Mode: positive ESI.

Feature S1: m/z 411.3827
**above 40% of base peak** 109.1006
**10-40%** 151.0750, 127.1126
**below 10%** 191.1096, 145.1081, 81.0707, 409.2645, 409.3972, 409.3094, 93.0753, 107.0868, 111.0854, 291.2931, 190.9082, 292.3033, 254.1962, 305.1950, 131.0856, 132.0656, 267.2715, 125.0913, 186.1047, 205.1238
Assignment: Composition C26H51O3+; not identified further. Confidence 0.90. Observed at 8.4 min.
Chance of each structure for C26H50O3 [M+H]+: 0.19 4-(oxolan-2-yl)butan-2-yl octadecanoate, CCCCCCCCCCCCCCCCCC(=O)OC(C)CCC1CCCO1; 0.12 6-(oxiran-2-yl)hexyl octadecanoate, CCCCCCCCCCCCCCCCCC(=O)OCCCCCCC1CO1; 0.08 octyl (Z,12R)-12-hydroxyoctadec-9-enoate, CCCCCCCCOC(=O)CCCCCCCC=CCC(O)CCCCCC; 0.61 something else
Peak assignments: 81.0707 C6H9+; 109.1006 C8H13+; 127.1126 C8H15O+

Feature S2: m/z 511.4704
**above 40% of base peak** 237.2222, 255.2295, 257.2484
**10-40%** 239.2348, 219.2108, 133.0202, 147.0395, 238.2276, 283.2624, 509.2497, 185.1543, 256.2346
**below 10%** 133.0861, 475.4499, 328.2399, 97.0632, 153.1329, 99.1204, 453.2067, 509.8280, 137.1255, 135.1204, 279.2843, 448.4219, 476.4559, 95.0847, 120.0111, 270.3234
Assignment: Composition C32H63O4+; not identified further. Likely class: Fatty Acyls. Confidence 0.94. Observed at 10.2 min.
Peak assignments: 95.0847 C7H11+; 185.1543 C11H21O2+; 219.2108 C16H27+; 237.2222 C16H29O+; 257.2484 C16H33O2+; 283.2624 C18H35O2+; 475.4499 C32H59O2+ (loss of 2 H2O)

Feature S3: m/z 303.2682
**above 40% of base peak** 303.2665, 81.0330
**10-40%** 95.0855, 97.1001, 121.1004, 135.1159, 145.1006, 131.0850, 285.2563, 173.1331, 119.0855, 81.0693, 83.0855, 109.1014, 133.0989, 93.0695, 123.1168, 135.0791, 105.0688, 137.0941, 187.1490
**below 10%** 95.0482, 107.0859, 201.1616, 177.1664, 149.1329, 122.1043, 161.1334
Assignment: Composition C21H35O+; not identified further. Confidence 1.00. Observed at 7.3 min.
Peak assignments: 81.0330 C5H5O+; 81.0693 C6H9+; 83.0855 C6H11+; 93.0695 C7H9+; 95.0482 C6H7O+; 95.0855 C7H11+; 97.1001 C7H13+; 107.0859 C8H11+; 109.1014 C8H13+; 119.0855 C9H11+; 121.1004 C9H13+; 123.1168 C9H15+; 131.0850 C10H11+; 135.1159 C10H15+; 145.1006 C11H13+; 149.1329 C11H17+; 173.1331 C13H17+; 187.1490 C14H19+; 285.2563 C21H33+ (loss of H2O); 303.2665 C21H35O+ precursor

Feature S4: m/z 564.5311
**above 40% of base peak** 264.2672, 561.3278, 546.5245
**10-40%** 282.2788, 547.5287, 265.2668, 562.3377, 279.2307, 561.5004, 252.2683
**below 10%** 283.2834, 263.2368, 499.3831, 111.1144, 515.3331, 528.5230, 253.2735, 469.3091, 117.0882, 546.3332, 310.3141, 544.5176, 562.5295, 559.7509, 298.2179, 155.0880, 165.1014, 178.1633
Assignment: Likely formula C36H69NO3 ([M+H]+, ion C36H70NO3+). Likely class: Sphingolipids. Confidence 0.95. Observed at 9.9 min.
Peak assignments: 252.2683 C17H34N+; 263.2368 C18H31O+; 264.2672 C18H34N+; 279.2307 C18H31O2+; 282.2788 C18H36NO+; 546.5245 C36H68NO2+ (loss of H2O)

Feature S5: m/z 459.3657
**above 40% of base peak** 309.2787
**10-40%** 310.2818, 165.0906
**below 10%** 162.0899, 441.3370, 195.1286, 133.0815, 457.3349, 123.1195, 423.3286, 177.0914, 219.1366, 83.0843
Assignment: Likely formula C26H50O6 ([M+H]+, ion C26H51O6+). Likely class: Fatty Acyls. Confidence 0.93. Observed at 7.7 min.
Peak assignments: 165.0906 C10H13O2+; 309.2787 C20H37O2+

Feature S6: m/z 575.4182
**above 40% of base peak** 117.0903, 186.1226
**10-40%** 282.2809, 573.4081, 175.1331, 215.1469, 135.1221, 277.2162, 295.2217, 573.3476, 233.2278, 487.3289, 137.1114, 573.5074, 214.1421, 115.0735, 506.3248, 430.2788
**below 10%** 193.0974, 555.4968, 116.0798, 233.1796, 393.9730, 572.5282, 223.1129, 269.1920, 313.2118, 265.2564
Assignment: No confident match or formula. Observed at 9.1 min.

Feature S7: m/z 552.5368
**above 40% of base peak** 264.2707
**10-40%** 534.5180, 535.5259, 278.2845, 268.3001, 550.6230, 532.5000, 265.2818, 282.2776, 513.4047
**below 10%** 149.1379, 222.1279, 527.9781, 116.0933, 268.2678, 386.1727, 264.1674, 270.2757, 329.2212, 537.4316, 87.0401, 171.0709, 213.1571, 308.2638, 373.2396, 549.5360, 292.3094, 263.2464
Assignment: Lipid: Cer 18:1;O2/17:0 (C35H69NO3, [M+H]+). Observed at 10.1 min.
Peak assignments: 268.3001 C18H38N+; 278.2845 C19H36N+; 282.2776 C18H36NO+

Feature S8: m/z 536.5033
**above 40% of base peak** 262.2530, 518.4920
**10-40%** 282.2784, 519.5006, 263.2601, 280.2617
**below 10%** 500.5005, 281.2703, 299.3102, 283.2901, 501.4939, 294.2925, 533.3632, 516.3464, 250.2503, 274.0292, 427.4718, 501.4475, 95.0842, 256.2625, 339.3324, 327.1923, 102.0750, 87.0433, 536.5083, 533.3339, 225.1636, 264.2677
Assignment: Composition C34H66NO3+; not identified further. Likely class: Sphingolipids. Confidence 1.00. Observed at 9.5 min.
Peak assignments: 87.0433 C4H7O2+; 256.2625 C16H34NO+; 262.2530 C18H32N+; 280.2617 C18H34NO+; 282.2784 C18H36NO+; 518.4920 C34H64NO2+ (loss of H2O); 536.5083 C34H66NO3+ precursor

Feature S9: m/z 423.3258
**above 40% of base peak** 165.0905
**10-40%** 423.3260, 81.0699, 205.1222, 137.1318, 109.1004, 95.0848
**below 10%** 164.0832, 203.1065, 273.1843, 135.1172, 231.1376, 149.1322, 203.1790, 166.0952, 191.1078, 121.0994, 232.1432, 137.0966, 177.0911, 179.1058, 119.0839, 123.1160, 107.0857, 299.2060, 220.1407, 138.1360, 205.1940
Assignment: Composition C29H43O2+; not identified further. Likely class: Prenol lipids. Confidence 1.00. Observed at 8.7 min.
Chance of each structure: 0.30 Vatiquinone, CC(C)=CCCC(C)=CCCC(C)=CCCC(C)(O)CCC1=C(C)C(=O)C(C)=C(C)C1=O as [M+H-H2O]+; 0.10 CC(C)=CCCC(C)=CC=CC(C)=CCCC1(C)CCc2c(C)c(O)c(C)c(C)c2O1 as [M+H]+; 0.60 something else
Peak assignments: 81.0699 C6H9+; 95.0848 C7H11+; 109.1004 C8H13+; 135.1172 C10H15+; 137.0966 C9H13O+; 137.1318 C10H17+; 149.1322 C11H17+; 165.0905 C10H13O2+; 177.0911 C11H13O2+; 179.1058 C11H15O2+; 203.1065 C13H15O2+; 203.1790 C15H23+; 205.1222 C13H17O2+; 231.1376 C15H19O2+; 273.1843 C18H25O2+; 423.3260 C29H43O2+ precursor

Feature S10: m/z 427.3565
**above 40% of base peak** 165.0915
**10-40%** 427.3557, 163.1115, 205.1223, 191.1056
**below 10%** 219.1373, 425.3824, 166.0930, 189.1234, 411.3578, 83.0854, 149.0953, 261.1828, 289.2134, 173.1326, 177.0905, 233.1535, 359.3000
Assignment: Composition C29H47O2+; not identified further. Likely class: Prenol lipids. Confidence 0.95. Observed at 9.3 min.
Chance of each structure for C29H46O2 [M+H]+: 0.49 CC(C)=CCCC(C)=CCCC(C)CCCC1(C)CCc2c(C)c(O)c(C)c(C)c2O1; 0.03 CC(C)=CCCC(C)=CCCC(C)=CCCC(C)CCc1c(C)c(O)c(C)c(C)c1O; 0.48 something else
Peak assignments: 163.1115 C11H15O+; 165.0915 C10H13O2+; 191.1056 C12H15O2+; 205.1223 C13H17O2+; 219.1373 C14H19O2+; 427.3557 C29H47O2+ precursor

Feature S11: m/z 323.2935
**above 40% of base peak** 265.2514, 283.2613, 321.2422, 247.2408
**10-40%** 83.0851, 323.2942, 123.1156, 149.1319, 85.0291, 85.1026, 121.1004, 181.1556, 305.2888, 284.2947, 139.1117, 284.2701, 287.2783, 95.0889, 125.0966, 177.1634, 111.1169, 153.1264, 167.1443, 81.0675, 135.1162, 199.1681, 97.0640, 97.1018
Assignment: Composition C21H39O2+; not identified further. Confidence 0.94. Observed at 7.7 min.
Chance of each structure for C21H38O2 [M+H]+: 0.31 prop-2-enyl (Z)-octadec-9-enoate, C=CCOC(=O)CCCCCCCC=CCCCCCCCC; 0.07 prop-1-en-2-yl (Z)-octadec-9-enoate, C=C(C)OC(=O)CCCCCCCC=CCCCCCCCC; 0.04 prop-1-enyl (Z)-octadec-9-enoate, CC=COC(=O)CCCCCCCC=CCCCCCCCC; 0.04 cyclopropyl (Z)-octadec-9-enoate, CCCCCCCCC=CCCCCCCCC(=O)OC1CC1 (in silico); 0.54 something else
Peak assignments: 83.0851 C6H11+; 85.0291 C4H5O2+; 97.0640 C6H9O+; 97.1018 C7H13+; 111.1169 C8H15+; 121.1004 C9H13+; 125.0966 C8H13O+; 135.1162 C10H15+; 139.1117 C9H15O+; 149.1319 C11H17+; 153.1264 C10H17O+; 177.1634 C13H21+; 199.1681 C12H23O2+; 247.2408 C18H31+ (loss of C3H8O2); 265.2514 C18H33O+ (loss of C3H6O); 283.2613 C18H35O2+ (loss of C3H4); 323.2942 C21H39O2+ precursor

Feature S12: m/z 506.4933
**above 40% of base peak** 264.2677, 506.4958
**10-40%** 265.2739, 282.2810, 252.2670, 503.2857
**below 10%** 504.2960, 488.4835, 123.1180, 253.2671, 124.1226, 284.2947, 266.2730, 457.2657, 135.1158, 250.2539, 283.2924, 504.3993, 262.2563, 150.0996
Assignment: Composition C33H64NO2+; not identified further. Likely class: Sphingolipids. Confidence 0.99. Observed at 9.5 min.
Peak assignments: 135.1158 C10H15+; 250.2539 C17H32N+; 252.2670 C17H34N+; 264.2677 C18H34N+; 284.2947 C18H38NO+; 488.4835 C33H62NO+ (loss of H2O); 506.4958 C33H64NO2+ precursor

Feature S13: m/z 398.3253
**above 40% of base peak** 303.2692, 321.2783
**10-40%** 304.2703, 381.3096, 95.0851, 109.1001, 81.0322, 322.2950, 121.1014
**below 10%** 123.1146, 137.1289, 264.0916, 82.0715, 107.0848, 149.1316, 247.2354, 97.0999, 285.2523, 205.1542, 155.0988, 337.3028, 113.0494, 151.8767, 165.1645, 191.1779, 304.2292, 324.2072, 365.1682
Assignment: Composition C23H44NO4+; not identified further. Likely class: Prenol lipids. Confidence 0.98. Observed at 7.4 min.
Peak assignments: 95.0851 C7H11+; 107.0848 C8H11+; 109.1001 C8H13+; 121.1014 C9H13+; 149.1316 C11H17+; 165.1645 C12H21+; 303.2692 C21H35O+ (loss of C2H9NO3); 321.2783 C21H37O2+ (loss of C2H7NO2)

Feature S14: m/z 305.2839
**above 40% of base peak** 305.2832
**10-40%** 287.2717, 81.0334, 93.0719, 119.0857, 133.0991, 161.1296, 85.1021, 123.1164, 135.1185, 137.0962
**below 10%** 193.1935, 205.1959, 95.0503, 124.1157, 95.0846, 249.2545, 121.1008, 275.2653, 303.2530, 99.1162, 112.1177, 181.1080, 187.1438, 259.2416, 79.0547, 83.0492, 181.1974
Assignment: Composition C21H37O+; not identified further. Confidence 0.98. Observed at 7.8 min.
Peak assignments: 79.0547 C6H7+; 81.0334 C5H5O+; 83.0492 C5H7O+; 85.1021 C6H13+; 95.0846 C7H11+; 99.1162 C7H15+; 119.0857 C9H11+; 121.1008 C9H13+; 123.1164 C9H15+; 137.0962 C9H13O+; 205.1959 C15H25+; 259.2416 C19H31+ (loss of C2H6O); 287.2717 C21H35+ (loss of H2O); 305.2832 C21H37O+ precursor

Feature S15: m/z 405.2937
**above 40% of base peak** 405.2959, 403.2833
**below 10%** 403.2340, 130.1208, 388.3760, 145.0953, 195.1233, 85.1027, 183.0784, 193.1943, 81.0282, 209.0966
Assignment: No annotation. Observed at 7.3 min.

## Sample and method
Source: Homo sapiens
Acquired on: maXis impact HD
Method: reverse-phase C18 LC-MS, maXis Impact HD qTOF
Material: stool (fecal swab)
Extract: 90% ethanol-water
Title: American Gut Phase 1 - Metabolomics
Tags: human, stool, fecal, metabolome
